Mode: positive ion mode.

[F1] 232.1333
232.1337 100 C14H18NO2+ precursor
214.1592 1
214.1231 2 C14H16NO+ (H2O lost)
204.1392 1 C13H18NO+ (CO lost)
200.0921 1
188.1431 1 C13H18N+ (CO2 lost)
186.1278 10 C13H16N+ (CH2O2 lost)
172.1125 1 C12H14N+ (C2H4O2 lost)
158.0968 1 C11H12N+ (C3H6O2 lost)
158.0814 1
140.0709 1 C7H10NO2+ (C7H8 lost)
129.1021 1
126.0551 2 C6H8NO2+ (C8H10 lost)
120.0810 1 C8H10N+ (C6H8O2 lost)
112.0757 1 C6H10NO+ (C8H8O lost)
111.0804 1 C7H11O+ (C7H7NO lost)
98.0601 1 C5H8NO+ (C9H10O lost)
96.0807 1 C6H10N+ (C8H8O2 lost)
84.0808 1 C5H10N+ (C9H8O2 lost)
84.0445 1 C4H6NO+ (C10H12O lost)
What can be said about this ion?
Composition C14H18NO2+; not identified further. Estimated probability 1.00. Observed at 2.8 min.

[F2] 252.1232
252.1228 24 C13H18NO4+ precursor
234.1117 7
234.0765 4
220.0977 3
206.1177 100 C12H16NO2+ (CH2O2 lost)
192.1019 30 C11H14NO2+ (C2H4O2 lost)
164.1068 4 C10H14NO+ (C3H4O3 lost)
146.0965 58 C10H12N+ (C3H6O4 lost)
135.0805 5
120.0807 6 C8H10N+ (C5H8O4 lost)
119.0730 9
What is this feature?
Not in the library, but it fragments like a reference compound (CC(NC(Cc1ccccc1)C(=O)O)C(=O)O) offset by +14.0157 = +CH2. So [M+H]+ of C13H17NO4. Likely change: one more CH2 (methylated form or homolog). The formula is firmer than the structure. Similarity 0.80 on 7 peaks. Observed at 3.2 min.

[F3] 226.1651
209.1385 51 C9H21O5+ (NH3 lost)
208.0605 3
194.1176 47
177.1124 4
165.1125 4 C7H17O4+ (C2H7NO lost)
147.1017 12 C7H15O3+ (C2H9NO2 lost)
133.0860 29 C6H13O3+ (C3H11NO2 lost)
121.0858 4 C5H13O3+ (C4H11NO2 lost)
103.0754 100 C5H11O2+ (C4H13NO3 lost)
89.0598 50 C4H9O2+ (C5H15NO3 lost)
Annotation?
Ion C9H24NO5+, likely [M+NH4]+ of C9H20O5; structure open. Estimated probability 0.97. Observed at 2.7 min.
Structure candidates for C9H20O5 [M+NH4]+, most likely first: 41% COCCOCCOCCOCCO; 59% something else

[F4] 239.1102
239.1100 20 C13H19O2S+ precursor
221.1304 5
177.0909 13 C11H13O2+ (C2H6S lost)
159.0806 19 C11H11O+ (C2H8OS lost)
133.0649 4 C9H9O+ (C4H10OS lost)
131.0856 100 C10H11+ (C3H8O2S lost)
131.0493 7 C9H7O+ (C4H12OS lost)
129.0699 10 C10H9+ (C3H10O2S lost)
121.0649 39 C8H9O+ (C5H10OS lost)
105.0699 9 C8H9+ (C5H10O2S lost)
103.0543 12 C8H7+ (C5H12O2S lost)
91.0543 24 C7H7+ (C6H12O2S lost)
89.0599 3
79.0545 4 C6H7+ (C7H12O2S lost)
What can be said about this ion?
Composition C13H19O2S+; not identified further. Estimated probability 0.90. Observed at 3.1 min.

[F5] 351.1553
351.1557 100 C17H23N2O6+ precursor
334.1339 5
333.1442 25 C17H21N2O5+ (H2O lost)
333.1059 9
319.1294 12 C16H19N2O5+ (CH4O lost)
315.1324 6
305.1478 6
305.1061 4
301.1176 6 C16H17N2O4+ (CH6O2 lost)
291.1332 4 C15H19N2O4+ (C2H4O2 lost)
287.1346 5
273.1205 3 C12H19NO6+•
264.1238 3 C14H18NO4+ (C3H5NO2 lost)
159.0654 5 C7H11O4+ (C10H12N2O2 lost)
136.0753 4 C8H10NO+
129.1021 7 C6H13N2O+
120.0811 4 C8H10N+
99.0441 4 C5H7O2+
97.0648 3 C6H9O+
86.0966 14 C5H12N+
84.0809 8 C5H10N+
84.0443 4 C4H6NO+
Identity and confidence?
Ion formula probably C17H23N2O6+. Estimated probability 0.88. Observed at 3.1 min.

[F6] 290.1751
290.1754 100 C17H24NO3+ precursor
273.1246 1
272.1649 7 C17H22NO2+ (H2O lost)
272.1316 1
255.0862 2
254.1550 1 C17H20NO+ (2 H2O lost)
244.1703 1 C16H22NO+ (CH2O2 lost)
230.0471 2
212.1442 1 C15H18N+ (C2H6O3 lost)
161.0814 3
143.0704 2 C7H11O3+ (C10H13N lost)
136.0759 1 C8H10NO+ (C9H14O2 lost)
129.1022 3
129.0547 1 C6H9O3+ (C11H15N lost)
120.0809 3 C8H10N+ (C9H14O3 lost)
115.0756 1 C6H11O2+ (C11H13NO lost)
111.0441 2 C6H7O2+ (C11H17NO lost)
109.0649 1 C7H9O+ (C10H15NO2 lost)
99.0440 2 C5H7O2+ (C12H17NO lost)
86.0965 3 C5H12N+
85.0286 1 C4H5O2+
84.0810 2 C5H10N+
What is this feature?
Composition C17H24NO3+; not identified further. Estimated probability 0.97. Observed at 3.2 min.

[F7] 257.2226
257.2223 100 C14H29N2O2+ precursor
239.2117 2 C14H27N2O+ (H2O lost)
229.1544 1
211.1444 1
198.1855 9 C12H24NO+ (C2H5NO lost)
198.1489 12 C11H20NO2+ (C3H9N lost)
195.1019 1
167.0705 3
151.0756 2
145.1333 2 C7H17N2O+ (C7H12O lost)
137.0601 3 C8H9O2+ (C6H20N2 lost)
135.0802 1 C9H11O+ (C5H18N2O lost)
129.1021 1 C6H13N2O+ (C8H16O lost)
128.1071 9 C7H14NO+ (C7H15NO lost)
123.0439 1 C7H7O2+ (C7H22N2 lost)
116.0706 3 C5H10NO2+ (C9H19N lost)
113.0962 4 C7H13O+ (C7H16N2O lost)
111.0439 1 C6H7O2+ (C8H22N2 lost)
95.0856 3 C7H11+ (C7H18N2O2 lost)
86.0965 8 C5H12N+ (C9H17NO2 lost)
84.0811 3 C5H10N+ (C9H19NO2 lost)
84.0446 2 C4H6NO+ (C10H23NO lost)
Which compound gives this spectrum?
Composition C14H29N2O2+; not identified further. Estimated probability 0.99. Observed at 2.7 min.

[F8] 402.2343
385.1060 4
367.1396 7
367.1021 8
349.1284 6
349.0913 6
339.1079 5
331.1171 4
321.1331 3
321.0964 7
303.1223 4
303.0866 4
239.1491 100 C10H23O6+ (C6H13NO4 lost)
195.1231 4
177.1129 6 C8H17O4+
151.0965 4 C6H15O4+
133.0860 43 C6H13O3+
129.1022 5
89.0598 47 C4H9O2+
86.0966 10
84.0810 6
84.0446 4
75.0443 8 C3H7O2+
What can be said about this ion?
Ion C16H36NO10+, likely [M+NH4]+ of C16H32O10; structure open. Class: Organooxygen compounds. Estimated probability 0.96. Observed at 3.0 min.

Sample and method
Source given for the study: environmental samples
MS platform: Q Exactive
Sample: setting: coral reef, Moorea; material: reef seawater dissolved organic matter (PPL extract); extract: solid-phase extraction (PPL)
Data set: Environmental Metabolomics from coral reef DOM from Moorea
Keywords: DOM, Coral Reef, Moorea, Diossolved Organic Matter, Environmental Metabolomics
